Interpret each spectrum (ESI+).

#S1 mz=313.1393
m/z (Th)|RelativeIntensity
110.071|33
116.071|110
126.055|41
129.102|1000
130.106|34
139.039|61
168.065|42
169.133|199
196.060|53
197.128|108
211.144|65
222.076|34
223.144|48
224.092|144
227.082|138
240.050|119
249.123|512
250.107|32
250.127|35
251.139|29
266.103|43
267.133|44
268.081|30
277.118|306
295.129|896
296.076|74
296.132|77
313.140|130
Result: Likely formula C14H20N2O6 ([M+H]+, ion C14H21N2O6+). Estimated probability 0.84. RT = 2.0 min.
Peaks: 313.140 C14H21N2O6+ precursor; 295.129 C14H19N2O5+ (H2O lost); 277.118 C14H17N2O4+ (2 H2O lost); 267.133 C13H19N2O4+ (CH2O2 lost); 266.103 C13H16NO5+ (CH5NO lost); 249.123 C13H17N2O3+ (CH2O2 + H2O lost); 240.050 C10H10NO6+ (C4H11N lost); 227.082 C13H11N2O2+ (CH10O4 lost); 224.092 C11H14NO4+ (C3H7NO2 lost); 223.144 C12H19N2O2+ (C2H2O4 lost); 211.144 C11H19N2O2+; 197.128 C10H17N2O2+; 196.060 C9H10NO4+; 169.133 C9H17N2O+; 168.065 C8H10NO3+; 139.039 C7H7O3+; 129.102 C6H13N2O+; 126.055 C6H8NO2+; 116.071 C5H10NO2+

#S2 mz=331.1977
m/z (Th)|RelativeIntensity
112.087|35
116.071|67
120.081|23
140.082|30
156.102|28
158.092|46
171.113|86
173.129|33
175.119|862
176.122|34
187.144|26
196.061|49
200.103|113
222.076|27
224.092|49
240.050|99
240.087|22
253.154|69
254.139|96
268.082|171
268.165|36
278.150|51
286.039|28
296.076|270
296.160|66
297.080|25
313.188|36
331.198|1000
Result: Likely formula C14H26N4O5 ([M+H]+, ion C14H27N4O5+). Class: Carboxylic acids and derivatives. Estimated probability 0.91. RT = 2.0 min.
Peaks: 331.198 C14H27N4O5+ precursor; 313.188 C14H25N4O4+ (H2O lost); 296.160 C14H22N3O4+ (H2O + NH3 lost); 278.150 C14H20N3O3+ (2 H2O + NH3 lost); 268.165 C13H22N3O3+ (CH5NO2 lost); 254.139 C13H20NO4+ (CH7N3O lost); 253.154 C13H21N2O3+ (CH6N2O2 lost); 224.092 C11H14NO4+; 200.103 C8H14N3O3+; 175.119 C6H15N4O2+; 171.113 C8H15N2O2+; 158.092 C6H12N3O2+; 116.071 C5H10NO2+; 112.087 C5H10N3+

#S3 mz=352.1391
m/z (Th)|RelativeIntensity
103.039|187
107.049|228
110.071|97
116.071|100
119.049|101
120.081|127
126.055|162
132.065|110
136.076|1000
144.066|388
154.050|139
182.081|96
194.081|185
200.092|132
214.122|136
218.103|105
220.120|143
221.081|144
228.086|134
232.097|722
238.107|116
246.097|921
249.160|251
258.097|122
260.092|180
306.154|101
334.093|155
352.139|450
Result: Composition C17H22NO7+; not identified further. Class: Carboxylic acids and derivatives. Estimated probability 0.99. RT = 2.0 min.
Peaks: 352.139 C17H22NO7+ precursor; 260.092 C14H14NO4+ (C3H8O3 lost); 258.097 C11H16NO6+ (C6H6O lost); 246.097 C10H16NO6+; 238.107 C12H16NO4+; 232.097 C13H14NO3+; 228.086 C10H14NO5+; 221.081 C12H13O4+; 218.103 C9H16NO5+; 214.122 C14H16NO+; 200.092 C9H14NO4+; 194.081 C10H12NO3+; 182.081 C9H12NO3+; 154.050 C7H8NO3+; 144.066 C6H10NO3+; 136.076 C8H10NO+; 132.065 C5H10NO3+; 126.055 C6H8NO2+; 119.049 C8H7O+; 116.071 C5H10NO2+; 107.049 C7H7O+; 103.039 C4H7O3+

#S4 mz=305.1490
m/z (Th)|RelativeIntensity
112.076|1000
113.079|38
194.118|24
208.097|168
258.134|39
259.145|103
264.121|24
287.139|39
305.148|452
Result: Likely formula C16H20N2O4 ([M+H]+, ion C16H21N2O4+). Class: Carboxylic acids and derivatives. Estimated probability 0.97. RT = 2.0 min.
Peaks: 305.148 C16H21N2O4+ precursor; 259.145 C15H19N2O2+ (CH2O2 lost); 208.097 C11H14NO3+ (C5H7NO lost); 112.076 C6H10NO+
Candidates for C16H20N2O4 [M+H]+, with the chance of each: CC(=O)N1CCCC1C(=O)NC(Cc1ccccc1)C(=O)O 0.23; CC(=O)NC(Cc1ccccc1)C(=O)N1CCCC1C(=O)O 0.04; not listed 0.73

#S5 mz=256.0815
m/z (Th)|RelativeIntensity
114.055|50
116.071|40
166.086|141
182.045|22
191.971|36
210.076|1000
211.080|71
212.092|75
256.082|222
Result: Composition C11H14NO6+; not identified further. Class: Carboxylic acids and derivatives. Estimated probability 1.00. RT = 2.0 min.
Peaks: 256.082 C11H14NO6+ precursor; 212.092 C10H14NO4+ (CO2 lost); 210.076 C10H12NO4+ (CH2O2 lost); 166.086 C9H12NO2+ (C2H2O4 lost); 114.055 C5H8NO2+

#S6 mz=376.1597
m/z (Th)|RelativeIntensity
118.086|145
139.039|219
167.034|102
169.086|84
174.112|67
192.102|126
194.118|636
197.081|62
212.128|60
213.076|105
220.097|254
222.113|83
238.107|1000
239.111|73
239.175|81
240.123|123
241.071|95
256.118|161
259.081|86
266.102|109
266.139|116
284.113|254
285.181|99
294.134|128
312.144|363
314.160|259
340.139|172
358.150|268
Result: Composition C16H26NO9+; not identified further. Class: Carboxylic acids and derivatives. Estimated probability 0.99. RT = 2.1 min.
Peaks: 358.150 C16H24NO8+ (H2O lost); 340.139 C16H22NO7+ (2 H2O lost); 314.160 C15H24NO6+ (CH2O3 lost); 312.144 C15H22NO6+ (CH2O2 + H2O lost); 294.134 C15H20NO5+ (CH6O4 lost); 284.113 C13H18NO6+ (C3H8O3 lost); 266.139 C14H20NO4+; 266.102 C13H16NO5+; 259.081 C11H15O7+; 256.118 C12H18NO5+; 241.071 C11H13O6+; 240.123 C12H18NO4+; 238.107 C12H16NO4+; 222.113 C12H16NO3+; 213.076 C10H13O5+; 212.128 C11H18NO3+; 197.081 C10H13O4+; 194.118 C11H16NO2+; 192.102 C11H14NO2+; 174.112 C8H16NO3+; 169.086 C9H13O3+; 167.034 C8H7O4+; 139.039 C7H7O3+; 118.086 C5H12NO2+

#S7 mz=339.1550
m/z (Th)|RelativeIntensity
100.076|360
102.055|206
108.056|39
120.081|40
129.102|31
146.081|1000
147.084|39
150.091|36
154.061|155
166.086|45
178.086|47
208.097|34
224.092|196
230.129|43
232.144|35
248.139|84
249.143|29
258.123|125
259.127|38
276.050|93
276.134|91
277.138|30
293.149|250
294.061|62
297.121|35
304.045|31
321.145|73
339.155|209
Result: Likely formula C16H22N2O6 ([M+H]+, ion C16H23N2O6+). Class: Carboxylic acids and derivatives. Estimated probability 0.94. RT = 2.1 min.
Peaks: 339.155 C16H23N2O6+ precursor; 321.145 C16H21N2O5+ (H2O lost); 293.149 C15H21N2O4+ (CH2O2 lost); 224.092 C11H14NO4+; 178.086 C10H12NO2+; 166.086 C9H12NO2+; 146.081 C6H12NO3+; 102.055 C4H8NO2+; 100.076 C5H10NO+

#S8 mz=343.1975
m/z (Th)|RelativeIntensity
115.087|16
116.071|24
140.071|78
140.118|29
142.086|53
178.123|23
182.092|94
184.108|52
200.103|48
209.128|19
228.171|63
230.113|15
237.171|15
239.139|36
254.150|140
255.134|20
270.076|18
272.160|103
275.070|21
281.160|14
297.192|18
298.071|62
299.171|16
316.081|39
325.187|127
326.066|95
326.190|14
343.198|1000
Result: Ion formula probably C15H27N4O5+. Estimated probability 0.88. RT = 2.1 min.
Peaks: 343.198 C15H27N4O5+ precursor; 325.187 C15H25N4O4+ (H2O lost); 299.171 C13H23N4O4+ (C2H4O lost); 297.192 C14H25N4O3+ (CH2O2 lost); 281.160 C13H21N4O3+ (C2H6O2 lost); 272.160 C12H22N3O4+ (C3H5NO lost); 255.134 C12H19N2O4+ (C3H8N2O lost); 254.150 C12H20N3O3+ (C3H7NO2 lost); 239.139 C12H19N2O3+; 230.113 C9H16N3O4+; 228.171 C11H22N3O2+; 209.128 C11H17N2O2+; 200.103 C8H14N3O3+; 184.108 C8H14N3O2+; 182.092 C8H12N3O2+; 178.123 C11H16NO+; 142.086 C7H12NO2+; 140.118 C7H14N3+; 140.071 C7H10NO2+; 116.071 C5H10NO2+; 115.087 C5H11N2O+

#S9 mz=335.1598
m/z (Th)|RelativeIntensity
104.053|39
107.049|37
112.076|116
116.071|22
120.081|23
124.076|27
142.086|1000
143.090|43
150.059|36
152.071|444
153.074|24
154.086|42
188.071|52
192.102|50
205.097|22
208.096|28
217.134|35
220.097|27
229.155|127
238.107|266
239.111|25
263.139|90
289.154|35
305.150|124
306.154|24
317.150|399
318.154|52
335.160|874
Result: Likely formula C17H22N2O5 ([M+H]+, ion C17H23N2O5+). Class: Carboxylic acids and derivatives. Estimated probability 0.98. RT = 2.1 min.
Peaks: 335.160 C17H23N2O5+ precursor; 317.150 C17H21N2O4+ (H2O lost); 305.150 C16H21N2O4+ (CH2O lost); 263.139 C14H19N2O3+ (C3H4O2 lost); 238.107 C12H16NO4+ (C5H7NO lost); 192.102 C11H14NO2+; 188.071 C11H10NO2+; 154.086 C8H12NO2+; 152.071 C8H10NO2+; 142.086 C7H12NO2+; 112.076 C6H10NO+

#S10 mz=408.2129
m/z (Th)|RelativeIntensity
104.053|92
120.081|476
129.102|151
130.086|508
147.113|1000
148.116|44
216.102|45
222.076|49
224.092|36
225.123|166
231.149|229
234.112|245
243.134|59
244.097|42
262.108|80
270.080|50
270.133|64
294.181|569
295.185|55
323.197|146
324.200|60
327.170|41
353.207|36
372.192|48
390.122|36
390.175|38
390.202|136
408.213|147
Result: Likely formula C20H29N3O6 ([M+H]+, ion C20H30N3O6+). Estimated probability 0.95. RT = 2.2 min.
Peaks: 408.213 C20H30N3O6+ precursor; 390.202 C20H28N3O5+ (H2O lost); 372.192 C20H26N3O4+ (2 H2O lost); 327.170 C19H23N2O3+ (CH7NO3 lost); 323.197 C17H27N2O4+ (C3H3NO2 lost); 294.181 C15H24N3O3+; 270.133 C13H20NO5+; 262.108 C14H16NO4+; 244.097 C14H14NO3+; 243.134 C11H19N2O4+; 234.112 C13H16NO3+; 231.149 C14H19N2O+; 225.123 C11H17N2O3+; 222.076 C11H12NO4+; 216.102 C13H14NO2+; 147.113 C6H15N2O2+; 130.086 C6H12NO2+; 129.102 C6H13N2O+

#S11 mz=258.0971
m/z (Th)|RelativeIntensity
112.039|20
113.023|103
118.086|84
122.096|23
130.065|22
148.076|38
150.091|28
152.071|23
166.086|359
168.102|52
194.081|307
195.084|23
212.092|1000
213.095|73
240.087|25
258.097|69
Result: Composition C11H16NO6+; not identified further. Class: Carboxylic acids and derivatives. Estimated probability 1.00. RT = 2.2 min.
Peaks: 258.097 C11H16NO6+ precursor; 212.092 C10H14NO4+ (CH2O2 lost); 194.081 C10H12NO3+ (CH2O2 + H2O lost); 168.102 C9H14NO2+ (C2H2O4 lost); 166.086 C9H12NO2+ (C2H4O4 lost); 118.086 C5H12NO2+; 113.023 C5H5O3+

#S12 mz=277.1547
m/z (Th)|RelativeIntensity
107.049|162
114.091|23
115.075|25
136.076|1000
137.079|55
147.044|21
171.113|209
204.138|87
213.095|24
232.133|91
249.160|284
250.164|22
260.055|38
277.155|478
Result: Composition C15H21N2O3+; not identified further. Class: Carboxylic acids and derivatives. Estimated probability 1.00. RT = 2.2 min.
Peaks: 277.155 C15H21N2O3+ precursor; 249.160 C14H21N2O2+ (CO lost); 232.133 C14H18NO2+ (CH3NO lost); 204.138 C13H18NO+ (C2H3NO2 lost); 171.113 C8H15N2O2+; 136.076 C8H10NO+; 107.049 C7H7O+

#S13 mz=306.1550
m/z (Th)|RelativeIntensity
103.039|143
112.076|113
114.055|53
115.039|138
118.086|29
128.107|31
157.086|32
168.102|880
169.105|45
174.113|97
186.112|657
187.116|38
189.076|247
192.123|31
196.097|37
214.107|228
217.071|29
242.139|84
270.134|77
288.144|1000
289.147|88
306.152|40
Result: Likely formula C13H23NO7 ([M+H]+, ion C13H24NO7+). Estimated probability 1.00. RT = 2.2 min.
Peaks: 306.152 C13H24NO7+ precursor; 288.144 C13H22NO6+ (H2O lost); 270.134 C13H20NO5+ (2 H2O lost); 242.139 C12H20NO4+ (CH2O2 + H2O lost); 214.107 C10H16NO4+ (C3H8O3 lost); 189.076 C8H13O5+; 186.112 C9H16NO3+; 174.113 C8H16NO3+; 168.102 C9H14NO2+; 115.039 C5H7O3+; 114.055 C5H8NO2+; 112.076 C6H10NO+; 103.039 C4H7O3+

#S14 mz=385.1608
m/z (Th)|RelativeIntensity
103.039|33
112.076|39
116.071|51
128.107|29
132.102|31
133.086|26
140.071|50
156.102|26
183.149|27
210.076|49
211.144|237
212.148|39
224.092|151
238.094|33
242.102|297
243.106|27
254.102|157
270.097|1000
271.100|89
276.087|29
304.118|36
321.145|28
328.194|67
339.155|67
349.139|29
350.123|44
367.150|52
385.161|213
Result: Ion formula probably C17H25N2O8+. Estimated probability 0.82. RT = 2.3 min.
Peaks: 385.161 C17H25N2O8+ precursor; 367.150 C17H23N2O7+ (H2O lost); 350.123 C17H20NO7+ (H2O + NH3 lost); 339.155 C16H23N2O6+ (CH2O2 lost); 270.097 C12H16NO6+; 254.102 C12H16NO5+; 242.102 C11H16NO5+; 224.092 C11H14NO4+; 211.144 C11H19N2O2+; 210.076 C10H12NO4+; 140.071 C7H10NO2+; 116.071 C5H10NO2+

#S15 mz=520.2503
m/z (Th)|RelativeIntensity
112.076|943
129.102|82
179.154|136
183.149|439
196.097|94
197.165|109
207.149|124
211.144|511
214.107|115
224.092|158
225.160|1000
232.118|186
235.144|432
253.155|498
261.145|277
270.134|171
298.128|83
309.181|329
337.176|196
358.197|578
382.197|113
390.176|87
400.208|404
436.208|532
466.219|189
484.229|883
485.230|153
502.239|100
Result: Likely formula C22H37N3O11 ([M+H]+, ion C22H38N3O11+). Estimated probability 0.97. RT = 2.3 min.
Peaks: 502.239 C22H36N3O10+ (H2O lost); 484.229 C22H34N3O9+ (2 H2O lost); 466.219 C22H32N3O8+ (3 H2O lost); 436.208 C21H30N3O7+ (CH8O4 lost); 400.208 C18H30N3O7+; 390.176 C17H28NO9+; 382.197 C18H28N3O6+; 358.197 C16H28N3O6+; 337.176 C17H25N2O5+; 309.181 C16H25N2O4+; 298.128 C14H20NO6+; 270.134 C13H20NO5+; 261.145 C11H21N2O5+; 253.155 C13H21N2O3+; 235.144 C13H19N2O2+; 232.118 C10H18NO5+; 225.160 C12H21N2O2+; 224.092 C11H14NO4+; 214.107 C10H16NO4+; 211.144 C11H19N2O2+; 207.149 C12H19N2O+; 197.165 C11H21N2O+; 196.097 C10H14NO3+; 183.149 C10H19N2O+; 179.154 C11H19N2+; 129.102 C6H13N2O+; 112.076 C6H10NO+

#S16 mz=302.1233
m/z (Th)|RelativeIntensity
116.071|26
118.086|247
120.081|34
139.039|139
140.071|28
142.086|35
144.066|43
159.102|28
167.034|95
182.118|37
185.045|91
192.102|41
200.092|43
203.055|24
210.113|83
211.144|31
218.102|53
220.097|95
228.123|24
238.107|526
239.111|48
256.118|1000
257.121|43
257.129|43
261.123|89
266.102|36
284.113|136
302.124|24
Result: Likely formula C13H19NO7 ([M+H]+, ion C13H20NO7+). Class: Carboxylic acids and derivatives. Estimated probability 0.98. RT = 2.3 min.
Peaks: 302.124 C13H20NO7+ precursor; 284.113 C13H18NO6+ (H2O lost); 256.118 C12H18NO5+ (CH2O2 lost); 238.107 C12H16NO4+ (CH2O2 + H2O lost); 220.097 C12H14NO3+ (CH6O4 lost); 218.102 C9H16NO5+ (C4H4O2 lost); 210.113 C11H16NO3+ (C2H4O4 lost); 200.092 C9H14NO4+; 192.102 C11H14NO2+; 185.045 C8H9O5+; 167.034 C8H7O4+; 144.066 C6H10NO3+; 139.039 C7H7O3+; 118.086 C5H12NO2+

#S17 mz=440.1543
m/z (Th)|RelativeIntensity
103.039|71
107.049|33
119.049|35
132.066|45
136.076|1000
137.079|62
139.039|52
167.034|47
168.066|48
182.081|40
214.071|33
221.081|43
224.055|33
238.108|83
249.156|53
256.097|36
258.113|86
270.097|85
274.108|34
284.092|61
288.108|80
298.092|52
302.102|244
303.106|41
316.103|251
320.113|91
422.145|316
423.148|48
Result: Likely formula C20H25NO10 ([M+H]+, ion C20H26NO10+). Estimated probability 0.91. RT = 2.3 min.
Peaks: 422.145 C20H24NO9+ (H2O lost); 320.113 C16H18NO6+; 316.103 C13H18NO8+; 302.102 C16H16NO5+; 298.092 C13H16NO7+; 288.108 C12H18NO7+; 270.097 C12H16NO6+; 258.113 C15H16NO3+; 238.108 C12H16NO4+; 221.081 C12H13O4+; 168.066 C8H10NO3+; 167.034 C8H7O4+; 139.039 C7H7O3+; 136.076 C8H10NO+; 132.066 C5H10NO3+; 103.039 C4H7O3+

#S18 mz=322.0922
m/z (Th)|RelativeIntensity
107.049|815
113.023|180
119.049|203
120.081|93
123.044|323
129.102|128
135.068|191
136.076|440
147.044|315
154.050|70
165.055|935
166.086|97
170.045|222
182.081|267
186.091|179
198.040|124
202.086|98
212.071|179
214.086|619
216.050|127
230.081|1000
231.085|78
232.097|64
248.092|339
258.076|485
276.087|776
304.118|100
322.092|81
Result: Composition C15H16NO7+; not identified further. Class: Carboxylic acids and derivatives. Estimated probability 1.00. RT = 2.3 min.
Peaks: 322.092 C15H16NO7+ precursor; 276.087 C14H14NO5+ (CH2O2 lost); 258.076 C14H12NO4+ (CH2O2 + H2O lost); 248.092 C13H14NO4+ (C2H2O3 lost); 232.097 C13H14NO3+ (C2H2O4 lost); 230.081 C13H12NO3+ (C2H4O4 lost); 216.050 C8H10NO6+; 214.086 C13H12NO2+; 212.071 C13H10NO2+; 202.086 C12H12NO2+; 198.040 C8H8NO5+; 186.091 C12H12NO+; 182.081 C9H12NO3+; 170.045 C7H8NO4+; 166.086 C9H12NO2+; 165.055 C9H9O3+; 154.050 C7H8NO3+; 147.044 C9H7O2+; 136.076 C8H10NO+; 135.068 C8H9NO+•; 123.044 C7H7O2+; 119.049 C8H7O+; 113.023 C5H5O3+; 107.049 C7H7O+

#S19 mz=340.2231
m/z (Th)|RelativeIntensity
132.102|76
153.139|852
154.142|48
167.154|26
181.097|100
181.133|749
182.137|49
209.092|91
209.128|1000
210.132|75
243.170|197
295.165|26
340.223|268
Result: Likely formula C17H29N3O4 ([M+H]+, ion C17H30N3O4+). Estimated probability 0.98. RT = 2.4 min.
Peaks: 340.223 C17H30N3O4+ precursor; 243.170 C12H23N2O3+ (C5H7NO lost); 209.128 C11H17N2O2+; 209.092 C10H13N2O3+; 181.133 C10H17N2O+; 181.097 C9H13N2O2+; 153.139 C9H17N2+; 132.102 C6H14NO2+

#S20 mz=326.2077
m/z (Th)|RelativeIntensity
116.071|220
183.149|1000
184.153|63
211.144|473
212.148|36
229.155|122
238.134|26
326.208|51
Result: Likely formula C16H27N3O4 ([M+H]+, ion C16H28N3O4+). Estimated probability 0.99. RT = 2.4 min.
Peaks: 326.208 C16H28N3O4+ precursor; 229.155 C11H21N2O3+ (C5H7NO lost); 211.144 C11H19N2O2+; 183.149 C10H19N2O+; 116.071 C5H10NO2+
Candidates for C16H27N3O4 [M+H]+, with the chance of each: Pro-Ile-Pro, CCC(C)C(NC(=O)C1CCCN1)C(=O)N1CCCC1C(=O)O 0.47; Pro-Leu-Pro, CC(C)CC(NC(=O)C1CCCN1)C(=O)N1CCCC1C(=O)O 0.14; not listed 0.39

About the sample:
Organism: Streptomyces sp. BK447
Mass spectrometer: Q Exactive
Study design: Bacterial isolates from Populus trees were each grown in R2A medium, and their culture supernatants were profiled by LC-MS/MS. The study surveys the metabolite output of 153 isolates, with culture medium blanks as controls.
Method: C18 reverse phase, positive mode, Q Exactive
Material: culture supernatant
Medium: R2A
Extract: methanol-water (1:1)
Strain: Streptomyces sp. BK447
Data set: Populus trees 153 microbial isolates
